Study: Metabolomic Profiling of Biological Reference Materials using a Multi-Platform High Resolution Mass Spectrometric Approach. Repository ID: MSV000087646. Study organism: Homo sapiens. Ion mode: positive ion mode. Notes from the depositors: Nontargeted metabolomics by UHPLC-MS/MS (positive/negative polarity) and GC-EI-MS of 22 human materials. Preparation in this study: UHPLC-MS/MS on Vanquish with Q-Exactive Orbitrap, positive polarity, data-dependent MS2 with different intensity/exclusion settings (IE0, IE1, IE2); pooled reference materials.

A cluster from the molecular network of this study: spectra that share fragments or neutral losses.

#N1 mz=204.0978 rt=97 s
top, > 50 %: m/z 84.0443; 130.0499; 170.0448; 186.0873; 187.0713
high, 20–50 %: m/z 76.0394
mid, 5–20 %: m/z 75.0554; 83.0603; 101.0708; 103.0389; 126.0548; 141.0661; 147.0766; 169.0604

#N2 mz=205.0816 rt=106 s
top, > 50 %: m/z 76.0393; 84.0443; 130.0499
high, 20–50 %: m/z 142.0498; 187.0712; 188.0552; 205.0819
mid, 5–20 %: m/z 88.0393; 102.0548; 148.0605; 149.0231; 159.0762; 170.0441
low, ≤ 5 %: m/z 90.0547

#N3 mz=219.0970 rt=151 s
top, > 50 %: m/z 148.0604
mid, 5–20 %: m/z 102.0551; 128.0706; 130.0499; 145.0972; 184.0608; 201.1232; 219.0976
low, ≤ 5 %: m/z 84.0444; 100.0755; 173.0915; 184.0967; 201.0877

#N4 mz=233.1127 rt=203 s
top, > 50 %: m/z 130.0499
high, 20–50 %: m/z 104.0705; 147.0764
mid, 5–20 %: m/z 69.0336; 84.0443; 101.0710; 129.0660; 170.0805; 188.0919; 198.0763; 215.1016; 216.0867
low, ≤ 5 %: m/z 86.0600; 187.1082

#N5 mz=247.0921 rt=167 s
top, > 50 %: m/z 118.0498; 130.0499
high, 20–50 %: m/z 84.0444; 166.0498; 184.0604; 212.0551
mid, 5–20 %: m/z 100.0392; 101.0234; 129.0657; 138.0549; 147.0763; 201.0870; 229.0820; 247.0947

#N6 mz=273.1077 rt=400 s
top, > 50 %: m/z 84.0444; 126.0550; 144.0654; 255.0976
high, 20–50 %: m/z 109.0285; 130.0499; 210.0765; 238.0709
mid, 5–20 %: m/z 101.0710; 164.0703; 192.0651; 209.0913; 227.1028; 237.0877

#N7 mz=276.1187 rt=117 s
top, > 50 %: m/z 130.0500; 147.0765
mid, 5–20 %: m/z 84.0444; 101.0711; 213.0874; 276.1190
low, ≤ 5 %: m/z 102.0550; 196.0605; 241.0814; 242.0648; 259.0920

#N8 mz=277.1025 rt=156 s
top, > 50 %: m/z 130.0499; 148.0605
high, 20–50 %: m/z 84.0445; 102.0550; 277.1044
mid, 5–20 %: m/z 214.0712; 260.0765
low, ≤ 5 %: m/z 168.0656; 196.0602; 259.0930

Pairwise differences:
N8 vs N7: delta m/z 0.9839, +O -HN
N7 vs N2: delta m/z 71.0371, +C3H5NO
N8 vs N5: delta m/z 30.0105, +CH2O
N8 vs N3: delta m/z 58.0056, +C2H2O2
N2 vs N1: delta m/z 0.9837, +O -HN
N5 vs N4: delta m/z 13.9794, +O -H2
N6 vs N5: delta m/z 26.0157, +C2H2

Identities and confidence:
N7: Fragment formulas: 259.0920 C10H15N2O6+, 213.0874 C9H13N2O4+, 147.0765 C5H11N2O3+, 130.0500 C5H8NO3+, 101.0711 C4H9N2O+, 84.0444 C4H6NO+. Putatively gamma-Glutamylglutamine (C10H17N3O6, [M+H]+): N=C(O)CCC(N=C(O)CCC(N)C(=O)O)C(=O)O The spectrum does not separate it from Glu-Gln (NC(=O)CCC(NC(=O)C(N)CCC(=O)O)C(=O)O).
N8: Putatively .gamma.-Glutamyl-L-glutamic Acid (C10H16N2O7, [M+H]+): NC(CCC(=O)NC(CCC(=O)O)C(=O)O)C(=O)O
N2: C7H12N2O5, seen as [M+H]+. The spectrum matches Glutamylglycine, NC(CCC(=O)NCC(=O)O)C(=O)O (MSI level 2).
N5: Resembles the [M+H]+ spectrum of .gamma.-Glutamyl-L-glutamic Acid (NC(CCC(=O)NC(CCC(=O)O)C(=O)O)C(=O)O, m/z 277.1030); the precursor differs by -CH2O. 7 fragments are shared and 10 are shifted. Formula C9H14N2O6, [M+H]+. The formula is firmer than the structure.
N3: Ion C8H15N2O5+, likely [M+H]+ of C8H14N2O5; structure open.
N1: Ion C7H14N3O4+, likely [M+H]+ of C7H13N3O4; structure open.
N4: Main product ions: 147.0764 C5H11N2O3+, 130.0499 C5H8NO3+, 104.0705 C4H10NO2+, 84.0443 C4H6NO+. Ion C9H17N2O5+, likely [M+H]+ of C9H16N2O5; structure open.
N6: Fragments: 255.0976 C11H15N2O5+, 144.0654 C6H10NO3+, 126.0550 C6H8NO2+, 84.0444 C4H6NO+. Ion C11H17N2O6+, likely [M+H]+ of C11H16N2O6; structure open.
